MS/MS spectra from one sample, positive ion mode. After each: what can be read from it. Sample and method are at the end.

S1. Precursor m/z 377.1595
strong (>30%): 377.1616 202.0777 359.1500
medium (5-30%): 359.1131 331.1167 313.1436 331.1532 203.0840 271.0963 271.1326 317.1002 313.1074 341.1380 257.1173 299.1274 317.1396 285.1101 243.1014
Ion formula C20H25O7+; adduct and structure open. Estimated probability 1.00. Retention time: 280 s.
Assigned peaks: m/z 243.1014 C15H15O3+ | m/z 257.1173 C16H17O3+ | m/z 271.0963 C16H15O4+ | m/z 271.1326 C17H19O3+ | m/z 299.1274 C18H19O4+ (C2H6O3 lost) | m/z 313.1074 C18H17O5+ (C2H8O2 lost) | m/z 313.1436 C19H21O4+ (CH2O2 + H2O lost) | m/z 331.1167 C18H19O6+ (C2H6O lost) | m/z 331.1532 C19H23O5+ (CH2O2 lost) | m/z 341.1380 C20H21O5+ (2 H2O lost) | m/z 359.1500 C20H23O6+ (H2O lost) | m/z 377.1616 C20H25O7+ precursor

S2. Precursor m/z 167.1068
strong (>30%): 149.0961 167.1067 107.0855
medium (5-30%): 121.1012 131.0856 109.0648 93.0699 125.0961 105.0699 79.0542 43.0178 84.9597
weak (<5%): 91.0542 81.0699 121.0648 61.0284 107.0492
Ion formula C10H15O2+; adduct and structure open. Estimated probability 1.00. Retention time: 271 s.
Assigned peaks: m/z 43.0178 C2H3O+ | m/z 79.0542 C6H7+ (C4H8O2 lost) | m/z 81.0699 C6H9+ (C4H6O2 lost) | m/z 91.0542 C7H7+ (C3H8O2 lost) | m/z 93.0699 C7H9+ (C3H6O2 lost) | m/z 105.0699 C8H9+ (C2H6O2 lost) | m/z 107.0855 C8H11+ (C2H4O2 lost) | m/z 109.0648 C7H9O+ (C3H6O lost) | m/z 121.1012 C9H13+ (CH2O2 lost) | m/z 125.0961 C8H13O+ (C2H2O lost) | m/z 131.0856 C10H11+ (2 H2O lost) | m/z 149.0961 C10H13O+ (H2O lost) | m/z 167.1067 C10H15O2+ precursor

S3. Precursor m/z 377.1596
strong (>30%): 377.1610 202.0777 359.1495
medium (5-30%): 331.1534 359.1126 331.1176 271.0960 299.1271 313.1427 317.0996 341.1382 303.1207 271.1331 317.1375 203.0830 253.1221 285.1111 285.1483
Ion formula C20H25O7+; adduct and structure open. Estimated probability 1.00. Retention time: 286 s.
Assigned peaks: m/z 253.1221 C17H17O2+ | m/z 271.0960 C16H15O4+ | m/z 271.1331 C17H19O3+ | m/z 285.1483 C18H21O3+ (C2H4O4 lost) | m/z 299.1271 C18H19O4+ (C2H6O3 lost) | m/z 313.1427 C19H21O4+ (CH2O2 + H2O lost) | m/z 317.1375 C18H21O5+ (C2H4O2 lost) | m/z 331.1176 C18H19O6+ (C2H6O lost) | m/z 331.1534 C19H23O5+ (CH2O2 lost) | m/z 341.1382 C20H21O5+ (2 H2O lost) | m/z 359.1495 C20H23O6+ (H2O lost) | m/z 377.1610 C20H25O7+ precursor

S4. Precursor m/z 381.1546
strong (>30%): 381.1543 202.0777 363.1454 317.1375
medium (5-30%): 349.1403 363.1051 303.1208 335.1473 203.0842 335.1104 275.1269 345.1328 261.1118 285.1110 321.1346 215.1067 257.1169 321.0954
Likely formula C19H24O8 ([M+H]+, ion C19H25O8+). Estimated probability 0.91. Retention time: 265 s.
Assigned peaks: m/z 215.1067 C14H15O2+ | m/z 257.1169 C16H17O3+ | m/z 261.1118 C15H17O4+ | m/z 275.1269 C16H19O4+ | m/z 317.1375 C18H21O5+ (CH2O2 + H2O lost) | m/z 345.1328 C19H21O6+ (2 H2O lost) | m/z 381.1543 C19H25O8+ precursor

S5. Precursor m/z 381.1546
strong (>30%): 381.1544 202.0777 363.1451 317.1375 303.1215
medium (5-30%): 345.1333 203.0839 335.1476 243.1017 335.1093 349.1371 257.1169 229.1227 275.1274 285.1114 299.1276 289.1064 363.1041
Likely formula C19H24O8 ([M+H]+, ion C19H25O8+). Estimated probability 0.93. Retention time: 278 s.
Assigned peaks: m/z 229.1227 C15H17O2+ | m/z 243.1017 C15H15O3+ | m/z 257.1169 C16H17O3+ | m/z 275.1274 C16H19O4+ | m/z 285.1114 C17H17O4+ (C2H8O4 lost) | m/z 289.1064 C16H17O5+ (C3H8O3 lost) | m/z 299.1276 C18H19O4+ (CH6O4 lost) | m/z 317.1375 C18H21O5+ (CH2O2 + H2O lost) | m/z 345.1333 C19H21O6+ (2 H2O lost) | m/z 381.1544 C19H25O8+ precursor

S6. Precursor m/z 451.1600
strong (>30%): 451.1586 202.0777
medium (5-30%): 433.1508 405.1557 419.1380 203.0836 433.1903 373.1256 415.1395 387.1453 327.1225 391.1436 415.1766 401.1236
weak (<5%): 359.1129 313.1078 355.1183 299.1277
Ion formula C22H27O10+; adduct and structure open. Estimated probability 0.91. Retention time: 292 s.
Assigned peaks: m/z 299.1277 C18H19O4+ | m/z 313.1078 C18H17O5+ | m/z 327.1225 C19H19O5+ | m/z 355.1183 C20H19O6+ (C2H8O4 lost) | m/z 359.1129 C19H19O7+ (C3H8O3 lost) | m/z 401.1236 C21H21O8+ (CH6O2 lost) | m/z 415.1395 C22H23O8+ (2 H2O lost) | m/z 451.1586 C22H27O10+ precursor

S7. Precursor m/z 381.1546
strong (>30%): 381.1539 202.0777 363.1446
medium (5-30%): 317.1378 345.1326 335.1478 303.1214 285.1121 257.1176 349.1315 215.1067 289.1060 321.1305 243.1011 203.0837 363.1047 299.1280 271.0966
Likely formula C19H24O8 ([M+H]+, ion C19H25O8+). Estimated probability 0.93. Retention time: 289 s.
Assigned peaks: m/z 215.1067 C14H15O2+ | m/z 243.1011 C15H15O3+ | m/z 257.1176 C16H17O3+ | m/z 271.0966 C16H15O4+ | m/z 285.1121 C17H17O4+ (C2H8O4 lost) | m/z 299.1280 C18H19O4+ (CH6O4 lost) | m/z 317.1378 C18H21O5+ (CH2O2 + H2O lost) | m/z 345.1326 C19H21O6+ (2 H2O lost) | m/z 363.1446 C19H23O7+ (H2O lost) | m/z 381.1539 C19H25O8+ precursor

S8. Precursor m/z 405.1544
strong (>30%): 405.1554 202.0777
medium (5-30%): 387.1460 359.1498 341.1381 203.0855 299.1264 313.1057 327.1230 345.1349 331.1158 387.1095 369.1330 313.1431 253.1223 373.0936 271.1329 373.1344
Ion formula C21H25O8+; adduct and structure open. Estimated probability 0.99. Retention time: 275 s.
Assigned peaks: m/z 253.1223 C17H17O2+ | m/z 271.1329 C17H19O3+ | m/z 313.1431 C19H21O4+ (C2H4O4 lost) | m/z 327.1230 C19H19O5+ (C2H6O3 lost) | m/z 341.1381 C20H21O5+ (CH2O2 + H2O lost) | m/z 359.1498 C20H23O6+ (CH2O2 lost) | m/z 369.1330 C21H21O6+ (2 H2O lost) | m/z 405.1554 C21H25O8+ precursor

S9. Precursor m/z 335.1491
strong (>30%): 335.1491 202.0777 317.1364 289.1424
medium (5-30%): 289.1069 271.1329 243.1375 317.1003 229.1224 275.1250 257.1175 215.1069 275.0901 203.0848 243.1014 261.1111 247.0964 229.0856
Ion formula C18H23O6+; adduct and structure open. Estimated probability 0.99. Retention time: 291 s.
Assigned peaks: m/z 215.1069 C14H15O2+ | m/z 229.0856 C14H13O3+ | m/z 229.1224 C15H17O2+ | m/z 243.1014 C15H15O3+ (C3H8O3 lost) | m/z 243.1375 C16H19O2+ (C2H4O4 lost) | m/z 247.0964 C14H15O4+ (C4H8O2 lost) | m/z 257.1175 C16H17O3+ (C2H6O3 lost) | m/z 271.1329 C17H19O3+ (CH2O2 + H2O lost) | m/z 289.1069 C16H17O5+ (C2H6O lost) | m/z 335.1491 C18H23O6+ precursor

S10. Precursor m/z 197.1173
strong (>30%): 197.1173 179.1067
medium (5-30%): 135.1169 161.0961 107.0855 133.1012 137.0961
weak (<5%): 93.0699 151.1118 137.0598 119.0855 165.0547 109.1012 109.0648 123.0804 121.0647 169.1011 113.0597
Level 2: Loliolide | C11H16O3 | [M+H]+ | CC1(C)CC(O)CC2(C)OC(=O)C=C12 No standard was run, so an isomer is possible. Compound class: Organoheterocyclic compounds / Benzofurans. Retention time: 274 s.
Assigned peaks: m/z 93.0699 C7H9+ | m/z 107.0855 C8H11+ (C3H6O3 lost) | m/z 109.0648 C7H9O+ (C4H8O2 lost) | m/z 109.1012 C8H13+ (C3H4O3 lost) | m/z 113.0597 C6H9O2+ (C5H8O lost) | m/z 119.0855 C9H11+ (C2H6O3 lost) | m/z 121.0647 C8H9O+ (C3H8O2 lost) | m/z 123.0804 C8H11O+ (C3H6O2 lost) | m/z 133.1012 C10H13+ (CH2O2 + H2O lost) | m/z 135.1169 C10H15+ (CH2O3 lost) | m/z 137.0598 C8H9O2+ (C3H8O lost) | m/z 137.0961 C9H13O+ (C2H4O2 lost) | m/z 151.1118 C10H15O+ (CH2O2 lost) | m/z 161.0961 C11H13O+ (2 H2O lost) | m/z 179.1067 C11H15O2+ (H2O lost) | m/z 197.1173 C11H17O3+ precursor

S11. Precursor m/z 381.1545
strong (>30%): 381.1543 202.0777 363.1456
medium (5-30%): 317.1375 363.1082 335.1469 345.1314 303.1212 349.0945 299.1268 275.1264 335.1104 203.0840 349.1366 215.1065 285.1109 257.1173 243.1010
Likely formula C19H24O8 ([M+H]+, ion C19H25O8+). Estimated probability 0.96. Retention time: 272 s.
Assigned peaks: m/z 215.1065 C14H15O2+ | m/z 243.1010 C15H15O3+ | m/z 257.1173 C16H17O3+ | m/z 299.1268 C18H19O4+ (CH6O4 lost) | m/z 317.1375 C18H21O5+ (CH2O2 + H2O lost) | m/z 381.1543 C19H25O8+ precursor

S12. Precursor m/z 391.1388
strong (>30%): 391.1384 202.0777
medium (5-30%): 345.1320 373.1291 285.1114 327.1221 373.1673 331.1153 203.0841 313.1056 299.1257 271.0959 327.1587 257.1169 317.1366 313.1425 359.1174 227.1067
Ion formula C20H23O8+; adduct and structure open. Estimated probability 0.99. Retention time: 274 s.
Assigned peaks: m/z 227.1067 C15H15O2+ | m/z 257.1169 C16H17O3+ | m/z 271.0959 C16H15O4+ | m/z 285.1114 C17H17O4+ | m/z 313.1425 C19H21O4+ (CH2O4 lost) | m/z 327.1221 C19H19O5+ (CH2O2 + H2O lost) | m/z 373.1291 C20H21O7+ (H2O lost) | m/z 391.1384 C20H23O8+ precursor

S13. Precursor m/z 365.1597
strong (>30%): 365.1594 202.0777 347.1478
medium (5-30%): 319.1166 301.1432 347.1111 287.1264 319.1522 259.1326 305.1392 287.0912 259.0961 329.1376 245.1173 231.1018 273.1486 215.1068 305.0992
Likely formula C19H24O7 ([M+H]+, ion C19H25O7+). Estimated probability 0.92. Retention time: 294 s.
Assigned peaks: m/z 215.1068 C14H15O2+ | m/z 231.1018 C14H15O3+ | m/z 245.1173 C15H17O3+ | m/z 259.0961 C15H15O4+ | m/z 259.1326 C16H19O3+ | m/z 273.1486 C17H21O3+ (C2H4O4 lost) | m/z 287.0912 C16H15O5+ (C3H10O2 lost) | m/z 301.1432 C18H21O4+ (CH2O2 + H2O lost) | m/z 305.1392 C17H21O5+ (C2H4O2 lost) | m/z 329.1376 C19H21O5+ (2 H2O lost) | m/z 365.1594 C19H25O7+ precursor

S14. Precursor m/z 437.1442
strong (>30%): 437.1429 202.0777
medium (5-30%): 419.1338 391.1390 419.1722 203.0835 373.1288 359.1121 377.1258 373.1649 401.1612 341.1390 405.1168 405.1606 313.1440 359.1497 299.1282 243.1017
Best ion formula, uncertain: C21H25O10+. Estimated probability 0.76. Retention time: 292 s.
Assigned peaks: m/z 243.1017 C15H15O3+ | m/z 299.1282 C18H19O4+ | m/z 313.1440 C19H21O4+ | m/z 341.1390 C20H21O5+ (CH4O5 lost) | m/z 359.1121 C19H19O7+ (C2H6O3 lost) | m/z 359.1497 C20H23O6+ (CH2O4 lost) | m/z 373.1288 C20H21O7+ (CH2O2 + H2O lost) | m/z 391.1390 C20H23O8+ (CH2O2 lost) | m/z 419.1338 C21H23O9+ (H2O lost) | m/z 437.1429 C21H25O10+ precursor

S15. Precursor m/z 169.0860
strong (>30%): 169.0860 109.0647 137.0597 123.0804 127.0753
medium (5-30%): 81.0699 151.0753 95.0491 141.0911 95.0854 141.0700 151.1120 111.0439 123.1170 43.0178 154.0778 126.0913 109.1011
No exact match. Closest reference: Vanylglycol, COc1cc(C(O)CO)ccc1O ([M+H-H2O]+ 167.0703), shifted by +2.0157 (+H2). Ion formula C9H13O3+. Treat the relationship as a lead only. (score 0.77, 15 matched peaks). Retention time: 269 s.
Assigned peaks: m/z 81.0699 C6H9+ (C3H4O3 lost) | m/z 95.0491 C6H7O+ (C3H6O2 lost) | m/z 95.0854 C7H11+ (C2H2O3 lost) | m/z 109.0647 C7H9O+ (C2H4O2 lost) | m/z 111.0439 C6H7O2+ (C3H6O lost) | m/z 123.0804 C8H11O+ (CH2O2 lost) | m/z 127.0753 C7H11O2+ (C2H2O lost) | m/z 137.0597 C8H9O2+ (CH4O lost) | m/z 141.0911 C8H13O2+ (CO lost) | m/z 151.0753 C9H11O2+ (H2O lost) | m/z 169.0860 C9H13O3+ precursor

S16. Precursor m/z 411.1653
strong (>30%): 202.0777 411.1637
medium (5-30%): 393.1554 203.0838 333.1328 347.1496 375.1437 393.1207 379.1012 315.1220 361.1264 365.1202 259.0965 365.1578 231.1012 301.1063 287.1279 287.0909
Likely formula C20H26O9 ([M+H]+, ion C20H27O9+). Estimated probability 0.86. Retention time: 293 s.
Assigned peaks: m/z 231.1012 C14H15O3+ | m/z 259.0965 C15H15O4+ | m/z 287.1279 C17H19O4+ | m/z 301.1063 C17H17O5+ | m/z 315.1220 C18H19O5+ (C2H8O4 lost) | m/z 333.1328 C18H21O6+ (C2H6O3 lost) | m/z 347.1496 C19H23O6+ (CH2O2 + H2O lost) | m/z 375.1437 C20H23O7+ (2 H2O lost) | m/z 393.1554 C20H25O8+ (H2O lost) | m/z 411.1637 C20H27O9+ precursor

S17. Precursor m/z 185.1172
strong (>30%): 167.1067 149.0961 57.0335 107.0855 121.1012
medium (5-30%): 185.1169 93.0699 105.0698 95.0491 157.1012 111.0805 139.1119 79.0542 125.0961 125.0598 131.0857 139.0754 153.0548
Likely formula C10H16O3 ([M+H]+, ion C10H17O3+). Estimated probability 0.81. Retention time: 291 s.
Assigned peaks: m/z 57.0335 C3H5O+ | m/z 79.0542 C6H7+ | m/z 93.0699 C7H9+ (C3H8O3 lost) | m/z 95.0491 C6H7O+ (C4H10O2 lost) | m/z 105.0698 C8H9+ (C2H8O3 lost) | m/z 107.0855 C8H11+ (C2H6O3 lost) | m/z 111.0805 C7H11O+ (C3H6O2 lost) | m/z 121.1012 C9H13+ (CH2O2 + H2O lost) | m/z 125.0598 C7H9O2+ (C3H8O lost) | m/z 125.0961 C8H13O+ (C2H4O2 lost) | m/z 131.0857 C10H11+ (3 H2O lost) | m/z 139.0754 C8H11O2+ (C2H6O lost) | m/z 139.1119 C9H15O+ (CH2O2 lost) | m/z 149.0961 C10H13O+ (2 H2O lost) | m/z 167.1067 C10H15O2+ (H2O lost) | m/z 185.1169 C10H17O3+ precursor

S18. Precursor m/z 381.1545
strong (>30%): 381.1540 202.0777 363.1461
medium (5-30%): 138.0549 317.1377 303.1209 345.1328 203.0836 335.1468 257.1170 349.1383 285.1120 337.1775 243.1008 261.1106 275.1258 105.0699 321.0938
Likely formula C19H24O8 ([M+H]+, ion C19H25O8+). Estimated probability 0.92. Retention time: 284 s.
Assigned peaks: m/z 105.0699 C8H9+ | m/z 243.1008 C15H15O3+ | m/z 257.1170 C16H17O3+ | m/z 285.1120 C17H17O4+ (C2H8O4 lost) | m/z 317.1377 C18H21O5+ (CH2O2 + H2O lost) | m/z 345.1328 C19H21O6+ (2 H2O lost) | m/z 381.1540 C19H25O8+ precursor

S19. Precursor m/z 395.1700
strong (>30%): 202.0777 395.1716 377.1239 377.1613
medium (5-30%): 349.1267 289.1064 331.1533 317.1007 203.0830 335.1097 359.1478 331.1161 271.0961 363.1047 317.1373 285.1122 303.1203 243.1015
Likely formula C20H26O8 ([M+H]+, ion C20H27O8+). Estimated probability 0.93. Retention time: 280 s.
Assigned peaks: m/z 243.1015 C15H15O3+ | m/z 285.1122 C17H17O4+ | m/z 289.1064 C16H17O5+ | m/z 331.1533 C19H23O5+ (CH2O2 + H2O lost) | m/z 395.1716 C20H27O8+ precursor

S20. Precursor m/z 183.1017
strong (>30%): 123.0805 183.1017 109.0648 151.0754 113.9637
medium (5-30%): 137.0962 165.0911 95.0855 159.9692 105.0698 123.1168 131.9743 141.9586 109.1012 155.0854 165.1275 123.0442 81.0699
Ion formula C10H15O3+; adduct and structure open. Estimated probability 0.98. Retention time: 289 s.
Assigned peaks: m/z 81.0699 C6H9+ | m/z 95.0855 C7H11+ (C3H4O3 lost) | m/z 105.0698 C8H9+ (C2H6O3 lost) | m/z 109.0648 C7H9O+ (C3H6O2 lost) | m/z 109.1012 C8H13+ (C2H2O3 lost) | m/z 123.0442 C7H7O2+ (C3H8O lost) | m/z 123.0805 C8H11O+ (C2H4O2 lost) | m/z 137.0962 C9H13O+ (CH2O2 lost) | m/z 151.0754 C9H11O2+ (CH4O lost) | m/z 165.0911 C10H13O2+ (H2O lost) | m/z 183.1017 C10H15O3+ precursor

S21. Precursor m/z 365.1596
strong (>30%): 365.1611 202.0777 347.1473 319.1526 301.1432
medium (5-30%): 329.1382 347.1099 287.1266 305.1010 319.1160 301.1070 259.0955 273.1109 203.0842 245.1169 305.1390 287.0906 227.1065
Likely formula C19H24O7 ([M+H]+, ion C19H25O7+). Estimated probability 0.91. Retention time: 279 s.
Assigned peaks: m/z 227.1065 C15H15O2+ | m/z 245.1169 C15H17O3+ | m/z 287.0906 C16H15O5+ (C3H10O2 lost) | m/z 301.1070 C17H17O5+ (C2H8O2 lost) | m/z 301.1432 C18H21O4+ (CH2O2 + H2O lost) | m/z 305.1390 C17H21O5+ (C2H4O2 lost) | m/z 329.1382 C19H21O5+ (2 H2O lost) | m/z 365.1611 C19H25O7+ precursor

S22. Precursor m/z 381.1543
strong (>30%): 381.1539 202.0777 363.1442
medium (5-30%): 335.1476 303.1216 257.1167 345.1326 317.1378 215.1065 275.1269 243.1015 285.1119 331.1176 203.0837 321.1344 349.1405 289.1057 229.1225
Likely formula C19H24O8 ([M+H]+, ion C19H25O8+). Estimated probability 0.93. Retention time: 295 s.
Assigned peaks: m/z 215.1065 C14H15O2+ | m/z 229.1225 C15H17O2+ | m/z 243.1015 C15H15O3+ | m/z 257.1167 C16H17O3+ | m/z 275.1269 C16H19O4+ | m/z 285.1119 C17H17O4+ (C2H8O4 lost) | m/z 317.1378 C18H21O5+ (CH2O2 + H2O lost) | m/z 331.1176 C18H19O6+ (CH6O2 lost) | m/z 345.1326 C19H21O6+ (2 H2O lost) | m/z 363.1442 C19H23O7+ (H2O lost) | m/z 381.1539 C19H25O8+ precursor

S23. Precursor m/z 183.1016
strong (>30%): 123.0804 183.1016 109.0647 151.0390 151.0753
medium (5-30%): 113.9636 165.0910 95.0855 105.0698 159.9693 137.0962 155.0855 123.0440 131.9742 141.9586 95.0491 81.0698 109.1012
Ion formula C10H15O3+; adduct and structure open. Estimated probability 0.98. Retention time: 283 s.
Assigned peaks: m/z 81.0698 C6H9+ | m/z 95.0491 C6H7O+ (C4H8O2 lost) | m/z 95.0855 C7H11+ (C3H4O3 lost) | m/z 105.0698 C8H9+ (C2H6O3 lost) | m/z 109.0647 C7H9O+ (C3H6O2 lost) | m/z 109.1012 C8H13+ (C2H2O3 lost) | m/z 123.0440 C7H7O2+ (C3H8O lost) | m/z 123.0804 C8H11O+ (C2H4O2 lost) | m/z 137.0962 C9H13O+ (CH2O2 lost) | m/z 151.0753 C9H11O2+ (CH4O lost) | m/z 165.0910 C10H13O2+ (H2O lost) | m/z 183.1016 C10H15O3+ precursor

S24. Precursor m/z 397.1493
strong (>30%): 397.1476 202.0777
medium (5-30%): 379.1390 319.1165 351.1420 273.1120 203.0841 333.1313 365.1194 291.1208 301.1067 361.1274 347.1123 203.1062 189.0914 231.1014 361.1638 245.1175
Likely formula C19H24O9 ([M+H]+, ion C19H25O9+). Estimated probability 0.93. Retention time: 294 s.
Assigned peaks: m/z 189.0914 C12H13O2+ | m/z 203.1062 C13H15O2+ | m/z 231.1014 C14H15O3+ | m/z 245.1175 C15H17O3+ | m/z 273.1120 C16H17O4+ | m/z 301.1067 C17H17O5+ (C2H8O4 lost) | m/z 347.1123 C18H19O7+ (CH6O2 lost) | m/z 361.1274 C19H21O7+ (2 H2O lost) | m/z 379.1390 C19H23O8+ (H2O lost) | m/z 397.1476 C19H25O9+ precursor

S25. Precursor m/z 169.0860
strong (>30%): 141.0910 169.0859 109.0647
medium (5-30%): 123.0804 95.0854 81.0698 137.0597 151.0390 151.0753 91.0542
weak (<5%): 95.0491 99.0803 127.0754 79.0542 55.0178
Ion formula C9H13O3+; adduct and structure open. Estimated probability 1.00. Retention time: 285 s.
Assigned peaks: m/z 81.0698 C6H9+ (C3H4O3 lost) | m/z 91.0542 C7H7+ (C2H6O3 lost) | m/z 95.0491 C6H7O+ (C3H6O2 lost) | m/z 95.0854 C7H11+ (C2H2O3 lost) | m/z 109.0647 C7H9O+ (C2H4O2 lost) | m/z 123.0804 C8H11O+ (CH2O2 lost) | m/z 137.0597 C8H9O2+ (CH4O lost) | m/z 141.0910 C8H13O2+ (CO lost) | m/z 151.0753 C9H11O2+ (H2O lost) | m/z 169.0859 C9H13O3+ precursor

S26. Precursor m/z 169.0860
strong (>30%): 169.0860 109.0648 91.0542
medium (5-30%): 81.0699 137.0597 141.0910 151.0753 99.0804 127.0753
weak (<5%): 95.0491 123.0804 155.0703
Ion formula C9H13O3+; adduct and structure open. Estimated probability 1.00. Retention time: 279 s.
Assigned peaks: m/z 81.0699 C6H9+ (C3H4O3 lost) | m/z 91.0542 C7H7+ (C2H6O3 lost) | m/z 95.0491 C6H7O+ (C3H6O2 lost) | m/z 99.0804 C6H11O+ (C3H2O2 lost) | m/z 109.0648 C7H9O+ (C2H4O2 lost) | m/z 123.0804 C8H11O+ (CH2O2 lost) | m/z 127.0753 C7H11O2+ (C2H2O lost) | m/z 137.0597 C8H9O2+ (CH4O lost) | m/z 141.0910 C8H13O2+ (CO lost) | m/z 151.0753 C9H11O2+ (H2O lost) | m/z 169.0860 C9H13O3+ precursor

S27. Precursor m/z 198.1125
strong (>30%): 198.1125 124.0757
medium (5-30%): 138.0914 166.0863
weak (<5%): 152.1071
Likely formula C10H15NO3 ([M+H]+, ion C10H16NO3+). Estimated probability 0.73. Retention time: 283 s.
Assigned peaks: m/z 124.0757 C7H10NO+ (C3H6O2 lost) | m/z 138.0914 C8H12NO+ (C2H4O2 lost) | m/z 152.1071 C9H14NO+ (CH2O2 lost) | m/z 166.0863 C9H12NO2+ (CH4O lost) | m/z 198.1125 C10H16NO3+ precursor

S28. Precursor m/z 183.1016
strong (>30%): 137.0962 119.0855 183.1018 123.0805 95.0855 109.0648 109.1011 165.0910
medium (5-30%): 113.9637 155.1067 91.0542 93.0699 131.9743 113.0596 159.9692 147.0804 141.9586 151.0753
Ion formula C10H15O3+; adduct and structure open. Estimated probability 1.00. Retention time: 277 s.
Assigned peaks: m/z 91.0542 C7H7+ (C3H8O3 lost) | m/z 93.0699 C7H9+ (C3H6O3 lost) | m/z 95.0855 C7H11+ (C3H4O3 lost) | m/z 109.0648 C7H9O+ (C3H6O2 lost) | m/z 109.1011 C8H13+ (C2H2O3 lost) | m/z 113.0596 C6H9O2+ (C4H6O lost) | m/z 119.0855 C9H11+ (CH2O2 + H2O lost) | m/z 123.0805 C8H11O+ (C2H4O2 lost) | m/z 137.0962 C9H13O+ (CH2O2 lost) | m/z 147.0804 C10H11O+ (2 H2O lost) | m/z 151.0753 C9H11O2+ (CH4O lost) | m/z 155.1067 C9H15O2+ (CO lost) | m/z 165.0910 C10H13O2+ (H2O lost) | m/z 183.1018 C10H15O3+ precursor

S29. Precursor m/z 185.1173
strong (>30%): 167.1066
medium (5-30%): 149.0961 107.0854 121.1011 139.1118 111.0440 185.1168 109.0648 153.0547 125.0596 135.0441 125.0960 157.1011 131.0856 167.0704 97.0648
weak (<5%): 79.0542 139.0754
Likely formula C10H16O3 ([M+H]+, ion C10H17O3+). Estimated probability 0.91. Retention time: 266 s.
Assigned peaks: m/z 97.0648 C6H9O+ (C4H8O2 lost) | m/z 107.0854 C8H11+ (C2H6O3 lost) | m/z 109.0648 C7H9O+ (C3H8O2 lost) | m/z 111.0440 C6H7O2+ (C4H10O lost) | m/z 121.1011 C9H13+ (CH2O2 + H2O lost) | m/z 125.0596 C7H9O2+ (C3H8O lost) | m/z 125.0960 C8H13O+ (C2H4O2 lost) | m/z 131.0856 C10H11+ (3 H2O lost) | m/z 139.1118 C9H15O+ (CH2O2 lost) | m/z 149.0961 C10H13O+ (2 H2O lost) | m/z 167.1066 C10H15O2+ (H2O lost) | m/z 185.1168 C10H17O3+ precursor

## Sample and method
Listed for the study as a whole: Synechococcus, environmental samples
Instrument: Orbitrap Exploris 480
This injection: material: marine DOM extract only; method: Pos mode, MS2, Orbitrap Exploris 480, C18
Data set: DOM Interlab Ring Trial LCMS - Lab 26
